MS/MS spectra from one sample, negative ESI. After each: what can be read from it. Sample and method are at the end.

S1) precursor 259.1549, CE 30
strong (>30%): 59.014 [C2H3O2-] 87.009 [C3H3O3- loss of C10H20O2] 259.153 [precursor]
medium (5-30%): 59.888 97.065 [C6H9O- loss of C7H14O4] 143.072 [C7H11O3- loss of C6H12O2] 149.867 153.093 [C9H13O2- loss of C4H10O3]
What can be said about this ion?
The ion is C13H23O5-. (p = 1.00). Observed at 760 s.

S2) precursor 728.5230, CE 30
strong (>30%): 267.233 [C17H31O2-] 281.248 [C18H33O2-]
medium (5-30%): 204.767 253.217 [C16H29O2-] 267.266 268.236 279.233 [C18H31O2-] 286.145 [C17H20NO3-] 728.526 [precursor]
What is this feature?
Ion formula probably C40H75NO8P-. Observed at 761 s.

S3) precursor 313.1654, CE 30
strong (>30%): 59.014 [C2H3O2-] 313.167 [precursor]
medium (5-30%): 87.009 [C3H3O3-]
Which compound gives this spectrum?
The ion is C16H25O6-. (p = 0.97). Observed at 761 s.

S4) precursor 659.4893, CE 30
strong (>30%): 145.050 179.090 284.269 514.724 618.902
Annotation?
No confident match or formula. Observed at 761 s.

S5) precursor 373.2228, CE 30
strong (>30%): 59.014 [C2H3O2-] 87.009 [C3H3O3-]
medium (5-30%): 52.080 57.034 [C3H5O-] 73.081 97.880 113.061 [C6H9O2-] 126.171
What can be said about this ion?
The ion is C19H33O7-. (p = 0.96). Observed at 761 s.

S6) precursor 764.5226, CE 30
strong (>30%): 283.264 [C18H35O2-] 301.217 [C20H29O2-]
medium (5-30%): 140.012 [C2H7NO4P-] 196.038 [C5H11NO5P-] 257.227 [C19H29-] 302.222 480.310 [C23H47NO7P-] 764.523 [precursor]
weak (<5%): 284.270
Identity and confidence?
Fragments are those of a phosphatidylethanolamine. Mass fits PE 18:0_20:5, C43H76NO8P, as [M-H]-. Double-bond positions are not determined. Observed at 762 s.

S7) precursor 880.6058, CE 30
strong (>30%): 295.264 [C19H35O2-] 303.233 [C20H31O2-]
medium (5-30%): 259.243 [C19H31-] 304.237 520.340 [C26H51NO7P-] 806.570 [C46H81NO8P- loss of C3H6O2]
weak (<5%): 807.574
What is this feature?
Head-group and chain ions give phosphatidylcholine: PC 19:1_20:4, C47H84NO8P, [M+CH3COO]-. Chain lengths come from the fragments; sn-positions and double-bond positions are open. Observed at 762 s.

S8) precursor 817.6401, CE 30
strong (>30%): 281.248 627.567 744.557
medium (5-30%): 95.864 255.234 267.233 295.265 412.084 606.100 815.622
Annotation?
No annotation. Observed at 762 s.

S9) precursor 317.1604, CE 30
strong (>30%): 57.035 [C3H5O-] 59.014 [C2H3O2-] 87.009 [C3H3O3-] 99.045 [C5H7O2-]
medium (5-30%): 80.096 113.061 [C6H9O2-] 127.041 [C6H7O3- loss of C9H18O4]
What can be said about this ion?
The ion is C15H25O7-. (p = 0.92). Observed at 762 s.

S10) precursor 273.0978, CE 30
strong (>30%): 59.014 [C2H3O2-] 87.009 [C3H3O3- loss of C9H14O4] 213.077 [C10H13O5- loss of C2H4O2] 273.098 [precursor]
medium (5-30%): 53.899 57.035 [C3H5O-] 58.945 129.057 [C6H9O3- loss of C6H8O4] 169.088 [C9H13O3- loss of C3H4O4] 178.103
Identity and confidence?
The ion is C12H17O7-. (p = 0.99). Observed at 762 s.

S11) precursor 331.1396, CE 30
strong (>30%): 59.014 [C2H3O2-]
medium (5-30%): 87.009 [C3H3O3-] 97.066 [C6H9O-] 151.182 271.120
What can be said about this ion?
The ion is C15H23O8-. (p = 0.99). Observed at 762 s.

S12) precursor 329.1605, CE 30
strong (>30%): 59.014 [C2H3O2-] 113.061 [C6H9O2-] 143.072 [C7H11O3- loss of C9H14O4] 329.161 [precursor]
medium (5-30%): 109.133 185.940 186.116
What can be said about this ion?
The ion is C16H25O7-. (p = 0.96). Observed at 762 s.

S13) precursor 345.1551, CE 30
strong (>30%): 59.014 [C2H3O2-] 87.009 [C3H3O3-] 113.060 [C6H9O2-] 345.158 [precursor]
medium (5-30%): 53.987 66.011 [C4H2O-•]
Identity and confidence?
Ion formula probably C16H25O8-. (p = 0.88). Observed at 762 s.

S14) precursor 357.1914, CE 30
strong (>30%): 59.014 [C2H3O2-] 87.009 [C3H3O3-] 143.071 [C7H11O3-] 357.192 [precursor]
medium (5-30%): 59.890 129.058 250.749
Annotation?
The ion is C18H29O7-. (p = 0.99). Observed at 762 s.

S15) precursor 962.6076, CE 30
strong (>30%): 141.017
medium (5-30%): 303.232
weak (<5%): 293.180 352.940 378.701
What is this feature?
No confident match or formula. Observed at 762 s.

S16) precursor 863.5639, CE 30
strong (>30%): 281.248 [C18H33O2-] 863.565 [precursor]
medium (5-30%): 97.083 238.888 241.012 [C6H10O8P-] 283.265 [C18H35O2-] 419.260 [C28H35O3-] 581.313 722.998 845.145
Identity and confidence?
Lipid: PI 18:0_18:1 (C45H85O13P, [M-H]-). Chain lengths come from the fragments; sn-positions and double-bond positions are open. Observed at 762 s.

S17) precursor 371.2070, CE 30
strong (>30%): 59.014 [C2H3O2-] 87.009 [C3H3O3-]
medium (5-30%): 100.903 196.810
Annotation?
The ion is C19H31O7-. (p = 0.98). Observed at 763 s.

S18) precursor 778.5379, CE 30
strong (>30%): 295.264 [C19H35O2-] 303.232 [C20H31O2-]
medium (5-30%): 413.486 778.539 [precursor]
weak (<5%): 158.807 328.891
Identity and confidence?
Likely formula C44H78NO8P ([M-H]-, ion C44H77NO8P-). Likely class: Glycerophospholipids. (p = 0.93). Observed at 763 s.

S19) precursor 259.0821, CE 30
strong (>30%): 59.014 [C2H3O2-] 87.009 [C3H3O3- loss of C8H12O4] 99.045 [C5H7O2- loss of C6H8O5]
medium (5-30%): 57.035 [C3H5O-] 73.029 [C3H5O2- loss of C8H10O5] 99.977 113.061 [C6H9O2- loss of C5H6O5] 143.072 [C7H11O3- loss of C4H4O4] 252.074 259.086
Which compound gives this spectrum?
The ion is C11H15O7-. (p = 0.99). Observed at 763 s.

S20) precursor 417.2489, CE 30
strong (>30%): 59.014 [C2H3O2-]
medium (5-30%): 84.880 277.987 400.070
Which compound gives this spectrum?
The ion is C21H37O8-. (p = 0.91). Observed at 763 s.

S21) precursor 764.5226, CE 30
strong (>30%): 281.248 [C18H33O2-] 305.248 [C20H33O2-]
medium (5-30%): 306.252
weak (<5%): 140.012 [C2H7NO4P-] 478.295 [C23H45NO7P-]
Which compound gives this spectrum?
Likely formula C43H76NO8P ([M-H]-, ion C43H75NO8P-). (p = 0.98). Observed at 763 s.

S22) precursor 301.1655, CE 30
strong (>30%): 59.014 [C2H3O2-]
medium (5-30%): 99.046 [C5H7O2-] 103.907 121.029 [C7H5O2- loss of C8H20O4] 122.865 152.874 209.170
What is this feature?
The ion is C15H25O6-. (p = 0.99). Observed at 763 s.

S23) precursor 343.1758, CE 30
strong (>30%): 59.014 [C2H3O2-] 87.009 [C3H3O3-]
medium (5-30%): 53.913 57.923 212.988
What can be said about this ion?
The ion is C17H27O7-. (p = 0.94). Observed at 764 s.

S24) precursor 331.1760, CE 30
strong (>30%): 59.014 [C2H3O2-]
medium (5-30%): 57.035 [C3H5O-] 87.009 [C3H3O3-] 99.045 [C5H7O2-] 100.959 271.119 [C13H19O6- loss of C3H8O] 331.178 [precursor]
What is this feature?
The ion is C16H27O7-. (p = 0.98). Observed at 764 s.

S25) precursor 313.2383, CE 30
strong (>30%): 59.014 [C2H3O2-] 313.239 [precursor]
medium (5-30%): 66.971 83.892 83.969 242.820
What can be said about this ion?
The ion is C18H33O4-. (p = 0.90). Observed at 764 s.

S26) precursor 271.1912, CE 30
strong (>30%): 59.014 [C2H3O2-] 87.009 [C3H3O3- loss of C12H24O] 99.045 [C5H7O2- loss of C10H20O2] 271.192 [precursor]
medium (5-30%): 113.142
Identity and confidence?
The ion is C15H27O4-. (p = 0.94). Observed at 764 s.

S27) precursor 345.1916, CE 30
strong (>30%): 59.014 [C2H3O2-] 87.009 [C3H3O3-]
medium (5-30%): 57.035 [C3H5O-] 95.016 97.067 [C6H9O-] 113.061 [C6H9O2-] 139.884
What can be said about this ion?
The ion is C17H29O7-. (p = 0.98). Observed at 764 s.

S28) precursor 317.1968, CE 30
strong (>30%): 59.014 [C2H3O2-] 87.009 [C3H3O3-] 99.045 [C5H7O2-]
medium (5-30%): 57.035 [C3H5O-] 97.065 [C6H9O-] 235.975 255.257 280.042 317.201
What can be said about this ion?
The ion is C16H29O6-. (p = 0.98). Observed at 764 s.

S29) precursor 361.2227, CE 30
strong (>30%): 59.014 [C2H3O2-] 97.066 [C6H9O-] 99.045 [C5H7O2-]
medium (5-30%): 166.102 287.007
Annotation?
The ion is C18H33O7-. (p = 0.98). Observed at 764 s.

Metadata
Organism: Caenorhabditis elegans
Mass spectrometer: Thermo Orbitrap ID-X Tribrid
Study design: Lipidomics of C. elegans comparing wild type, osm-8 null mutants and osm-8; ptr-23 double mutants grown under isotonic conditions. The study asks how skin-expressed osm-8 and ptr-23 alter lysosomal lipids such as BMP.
Genotype: osm-8(dr170) mutant
Method: negative mode lipidomics, C18
Material: whole worms (day 1 adults)
Time: day 1 adult
Medium: NGM plates with OP50, 51 mM NaCl
Dataset: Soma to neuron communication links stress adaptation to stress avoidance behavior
